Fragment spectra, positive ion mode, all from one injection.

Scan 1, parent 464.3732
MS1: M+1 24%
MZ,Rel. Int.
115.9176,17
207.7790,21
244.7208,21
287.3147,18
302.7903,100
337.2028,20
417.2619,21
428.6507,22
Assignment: Unknown. RT = 932 s Energy setting: 30.

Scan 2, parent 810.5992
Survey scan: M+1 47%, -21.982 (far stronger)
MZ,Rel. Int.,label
92.8973,15,
146.9814,22,C2H5NaO4P+
155.0380,15,
184.0732,100,
227.9990,14,
233.7346,14,
302.7986,16,
383.4237,15,
630.4605,16,
631.9751,17,
Assignment: The ion is C44H86NNaO8P+. This ion alone may not settle the call. RT = 927 s Energy setting: 30.

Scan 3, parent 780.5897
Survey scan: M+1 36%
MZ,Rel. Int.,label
61.0822,47,
62.0932,74,
84.9209,53,
107.0197,48,
184.0728,90,C5H15NO4P+
211.8445,54,
299.2209,55,
302.7812,99,
302.8014,100,
483.5496,58,
Assignment: The ion is best explained as C45H83NO7P+. RT = 924 s Energy setting: 30.

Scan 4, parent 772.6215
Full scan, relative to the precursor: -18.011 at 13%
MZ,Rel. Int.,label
129.1398,5,
130.1171,4,
155.1312,5,
178.1561,5,
184.0732,100,C5H15NO4P+
302.7792,9,
302.8006,16,
347.6814,6,
442.2444,5,
478.2377,6,
586.5858,6,
617.2230,5,
701.5775,9,
Assignment: Level 3: PC O-36:2 | C44H86NO7P | [M+H]+. RT = 932 s Energy setting: 30.

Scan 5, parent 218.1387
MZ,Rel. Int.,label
119.0291,31,
121.9296,28,
123.0806,44,C8H11O+ (C2H9NO3 lost)
151.0753,100,C9H11O2+ (CH9NO2 lost)
183.1014,45,C10H15O3+ (H2O + NH3 lost)
Assignment: The ion is C10H20NO4+. RT = 930 s Energy setting: 30.

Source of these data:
Mass spectrometer: Thermo Q Exactive HF-X Orbitrap
Study design: Hep3B liver cells expressing wild type or I148M mutant PNPLA3 were grown with or without oleic acid to study effects on the cellular lipidome. The design crosses genotype with oleic acid supplementation, with three biological replicates and technical injections each.
Preparation in this study: Cells treated 24 h, MTBE/methanol lipid extraction with SPLASH LIPIDOMIX internal standard; reversed phase C30 LC, Q Exactive HF-X, polarity switching, MS 200-1400 m/z.
Sample: method: data-dependent MS2, positive mode; run type: pooled QC; material: Hep3B Cells; chromatography: Reversed phase; Thermo Accucore C30 (150 x 2.1mm,2.6um)
Study: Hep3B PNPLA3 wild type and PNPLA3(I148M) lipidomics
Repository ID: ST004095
